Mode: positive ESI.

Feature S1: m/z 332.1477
81.070 6% (C6H9+)
95.085 6% (C7H11+)
105.033 9% (C7H5O+ benzoyl)
109.101 5% (C8H13+)
113.059 11% (C6H9O2+)
149.059 100% (C9H9O2+ (C9H13NO3 lost))
279.230 11%
Best structure, with high confidence: Diethylene glycol dibenzoate, O=C(OCCOCCOC(=O)c1ccccc1)c1ccccc1 (C18H18O5, [M+NH4]+). Likely class: Benzene and substituted derivatives. Estimated probability 0.93. RT 284 s.
Ranked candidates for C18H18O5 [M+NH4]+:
- Diethylene glycol dibenzoate, O=C(OCCOCCOC(=O)c1ccccc1)c1ccccc1 (0.93)
- other (0.07)

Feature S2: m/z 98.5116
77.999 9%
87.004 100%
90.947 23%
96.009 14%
No confident match or formula. RT 189 s.

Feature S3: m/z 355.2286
79.054 18% (C6H7+)
81.070 41% (C6H9+)
83.085 12% (C6H11+)
87.026 19% (C4H7S+)
91.054 20% (C7H7+)
93.070 29% (C7H9+)
95.085 33% (C7H11+)
97.010 22% (C5H5S+)
105.070 23% (C8H9+)
107.085 21% (C8H11+)
109.101 20% (C8H13+)
111.026 19% (C6H7S+)
115.086 20%
119.085 21% (C9H11+)
121.101 16% (C9H13+)
123.117 11% (C9H15+)
131.085 13% (C10H11+)
133.101 20% (C10H13+)
135.116 12% (C10H15+)
147.116 11% (C11H15+)
151.058 10% (C9H11S+)
161.096 10% (C11H13O+ (C9H22O2S lost))
169.104 11% (C10H17S+ (C10H18O3 lost))
181.104 33% (C11H17S+ (C9H18O3 lost))
263.236 11% (C18H31O+ (C2H4O2S lost))
319.208 18% (C20H31OS+ (2 H2O lost))
337.218 100% (C20H33O2S+ (H2O lost))
355.229 30% (precursor)
Composition C20H35O3S+; not identified further. Estimated probability 0.90. RT 295 s.

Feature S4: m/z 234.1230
81.070 3% (C6H9+ (C6H7N3O2 lost))
84.081 3% (C5H10N+ (C7H6N2O2 lost))
85.065 1% (C5H9O+ (C7H7N3O lost))
86.096 4% (C5H12N+ (C7H4N2O2 lost))
87.100 1%
91.054 1%
93.045 12% (C5H5N2+ (C7H11NO2 lost))
96.081 3% (C6H10N+ (C6H6N2O2 lost))
102.055 3% (C4H8NO2+ (C8H8N2 lost))
102.091 1% (C5H12NO+ (C7H4N2O lost))
105.070 6% (C8H9+ (C4H7N3O2 lost))
108.055 27% (C5H6N3+ (C7H10O2 lost))
120.081 15% (C8H10N+ (C4H6N2O2 lost))
121.084 3%
132.055 1%
134.071 4% (C7H8N3+ (C5H8O2 lost))
161.107 1% (C10H13N2+ (C2H3NO2 lost))
164.045 1% (C7H6N3O2+ (C5H10 lost))
173.095 2%
174.092 1% (C11H12NO+ (CH4N2O lost))
188.105 5%
188.121 1%
189.102 4% (C11H13N2O+ (CH3NO lost))
190.134 9% (C11H16N3+ (CO2 lost))
206.129 1% (C11H16N3O+ (CO lost))
216.102 3%
216.139 3%
234.124 100% (precursor)
Composition C12H16N3O2+; not identified further. Estimated probability 0.98. RT 167 s.

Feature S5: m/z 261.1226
87.044 19% (C4H7O2+ (C10H10N2O lost))
91.054 9% (C7H7+ (C7H10N2O3 lost))
105.070 9% (C8H9+ (C6H8N2O3 lost))
111.055 4%
113.059 23% (C6H9O2+ (C8H8N2O lost))
115.039 100% (C5H7O3+ (C9H10N2 lost))
120.080 33% (C8H10N+ (C6H7NO3 lost))
122.096 7% (C8H12N+ (C6H5NO3 lost))
130.065 4% (C9H8N+ (C5H9NO3 lost))
131.049 55% (C9H7O+ (C5H10N2O2 lost))
146.060 4%
162.090 3%
183.091 5% (C12H11N2+ (C2H6O3 lost))
188.071 3%
202.085 20% (C12H12NO2+ (C2H5NO lost))
216.138 17%
229.097 43% (C13H13N2O2+ (CH4O lost))
233.164 5%
237.908 3%
243.113 4% (C14H15N2O2+ (H2O lost))
243.149 8%
Composition C14H17N2O3+; not identified further. Estimated probability 1.00. RT 185 s.

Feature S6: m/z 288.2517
81.070 11% (C6H9+)
83.085 10% (C6H11+)
85.101 15% (C6H13+)
95.085 20% (C7H11+ (C9H23NO3 lost))
97.101 18% (C7H13+ (C9H21NO3 lost))
107.085 8% (C8H11+ (C8H23NO3 lost))
109.101 14% (C8H13+ (C8H21NO3 lost))
111.116 14% (C8H15+ (C8H19NO3 lost))
113.096 30% (C7H13O+ (C9H21NO2 lost))
121.101 8% (C9H13+ (C7H21NO3 lost))
123.117 4% (C9H15+ (C7H19NO3 lost))
127.111 8% (C8H15O+ (C8H19NO2 lost))
133.101 4% (C10H13+ (C6H21NO3 lost))
137.096 4%
137.132 4%
147.116 8% (C11H15+ (C5H19NO3 lost))
148.112 11%
151.111 4% (C10H15O+ (C6H19NO2 lost))
151.148 3%
153.127 3%
165.128 5%
217.195 24% (C16H25+ (H9NO3 lost))
235.205 20% (C16H27O+ (2 H2O + NH3 lost))
253.215 9% (C16H29O2+ (H2O + NH3 lost))
271.226 100% (C16H31O3+ (NH3 lost))
Composition C16H34NO3+; not identified further. Likely class: Fatty Acyls. Estimated probability 0.99. RT 314 s.

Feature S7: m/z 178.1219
88.021 5%
91.054 3%
94.065 1% (C6H8N+ (C5H8O lost))
106.065 1% (C7H8N+ (C4H8O lost))
119.049 11%
120.080 1%
121.088 2% (C8H11N+•)
122.059 2%
122.096 11% (C8H12N+ (C3H4O lost))
133.064 1%
134.060 4% (C8H8NO+ (C3H8 lost))
134.096 1% (C9H12N+ (C2H4O lost))
136.075 1%
148.111 3% (C10H14N+ (CH2O lost))
149.083 8% (C9H11NO+•)
150.091 3% (C9H12NO+ (C2H4 lost))
150.127 10% (C10H16N+ (CO lost))
172.951 1%
178.122 100% (precursor)
Level 3: C11H15NO | [M+H]+ | 4-(Diethylamino)benzaldehyde or isomer | CCN(CC)c1ccc(C=O)cc1. Belongs to Benzene and substituted derivatives. RT 231 s.

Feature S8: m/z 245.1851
86.096 100% (C5H12N+ (C7H13NO3 lost))
97.101 5% (C7H13+ (C5H12N2O3 lost))
120.080 4% (C8H10N+ (C4H15NO3 lost))
125.096 7% (C8H13O+ (C4H12N2O2 lost))
132.102 6% (C6H14NO2+ (C6H11NO lost))
189.113 4%
197.128 5% (C10H17N2O2+ (C2H8O lost))
245.185 6% (precursor)
Likely formula C12H24N2O3 ([M+H]+, ion C12H25N2O3+). Likely class: Carboxylic acids and derivatives. Estimated probability 0.99. RT 145 s.
Ranked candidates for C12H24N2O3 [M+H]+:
- Leucylleucine, CC(C)CC(N)C(=O)NC(CC(C)C)C(=O)O (0.17)
- H-Leu-Ile-OH, CCC(C)C(NC(=O)C(N)CC(C)C)C(=O)O (0.06)
- Isoleucylisoleucine, CCC(C)C(N)C(=O)NC(C(=O)O)C(C)CC (0.03)
- other (0.74)

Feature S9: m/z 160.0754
82.029 1% (C4H4NO+ (C6H6 lost))
90.947 4%
100.075 2%
101.060 1%
107.950 1%
113.963 10%
115.054 5% (C9H7+ (CH3NO lost))
117.069 11% (C9H9+ (HNCO lost))
125.961 1%
131.974 7%
132.080 7% (C9H10N+ (CO lost))
133.076 1%
141.958 1%
145.052 1% (C9H7NO+•)
160.075 100% (precursor)
Composition C10H10NO+; not identified further. Estimated probability 1.00. RT 144 s.
Ranked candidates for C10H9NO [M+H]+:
- 3-phenyl-1H-pyrrol-2-ol, Oc1[nH]ccc1-c1ccccc1 (0.12)
- other (0.88)

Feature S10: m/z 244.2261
81.070 25% (C6H9+ (C8H21NO2 lost))
83.085 44% (C6H11+ (C8H19NO2 lost))
85.101 8% (C6H13+ (C8H17NO2 lost))
86.060 11% (C4H8NO+ (C10H22O lost))
93.070 15% (C7H9+ (C7H21NO2 lost))
95.085 30% (C7H11+ (C7H19NO2 lost))
97.065 18% (C6H9O+ (C8H21NO lost))
97.101 42% (C7H13+ (C7H17NO2 lost))
100.075 20% (C5H10NO+ (C9H20O lost))
107.085 17% (C8H11+ (C6H19NO2 lost))
109.101 30% (C8H13+ (C6H17NO2 lost))
111.080 18% (C7H11O+ (C7H19NO lost))
111.116 29% (C8H15+ (C6H15NO2 lost))
114.091 20% (C6H12NO+ (C8H18O lost))
121.101 33% (C9H13+ (C5H17NO2 lost))
123.116 10% (C9H15+ (C5H15NO2 lost))
125.096 14% (C8H13O+ (C6H17NO lost))
125.132 7% (C9H17+ (C5H13NO2 lost))
128.107 11% (C7H14NO+ (C7H16O lost))
135.116 40%
139.111 10%
149.132 17% (C11H17+ (C3H13NO2 lost))
153.127 7%
184.206 9% (C12H26N+ (C2H4O2 lost))
191.179 70% (C14H23+ (2 H2O + NH3 lost))
209.189 53% (C14H25O+ (H2O + NH3 lost))
226.216 100% (C14H28NO+ (H2O lost))
244.227 8% (precursor)
Composition C14H30NO2+; not identified further. Estimated probability 1.00. RT 284 s.

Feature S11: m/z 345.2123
86.060 3%
86.096 25% (C5H12N+)
120.080 14% (C8H10N+)
127.086 12% (C6H11N2O+)
129.102 100% (C6H13N2O+)
132.102 23% (C6H14NO2+)
136.076 5% (C8H10NO+)
143.118 37% (C7H15N2O+)
157.097 33% (C7H13N2O2+ (C8H16N2O3 lost))
171.112 6% (C8H15N2O2+ (C7H14N2O3 lost))
189.123 67% (C8H17N2O3+ (C7H12N2O2 lost))
191.117 4%
214.118 8% (C9H16N3O3+ (C6H13NO2 lost))
219.113 4% (C12H15N2O2+ (C3H14N2O3 lost))
298.176 6% (C14H24N3O4+ (CH5NO lost))
317.080 7%
327.203 11% (C15H27N4O4+ (H2O lost))
Likely formula C15H28N4O5 ([M+H]+, ion C15H29N4O5+). Likely class: Polypeptides. Estimated probability 1.00. RT 114 s.

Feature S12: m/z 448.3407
86.096 13% (C5H12N+)
120.081 9% (C8H10N+)
128.070 6% (C6H10NO2+)
278.184 7%
335.205 7%
430.331 100% (C27H44NO3+ (H2O lost))
Composition C27H46NO4+; not identified further. Likely class: Steroids and steroid derivatives. Estimated probability 1.00. RT 176 s.

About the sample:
Sample origin: Homo sapiens
Acquired on: Q Exactive
Study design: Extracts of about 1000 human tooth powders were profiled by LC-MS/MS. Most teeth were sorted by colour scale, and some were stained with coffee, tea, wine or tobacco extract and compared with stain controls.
Sample: clinical group: no disease reported; method: C18 reverse phase, ESI positive, Q Exactive; material: tooth powder; extract: methanol-water (1:1)
Data set: phase2 1000 teeth
Keywords: Teeth, Stains
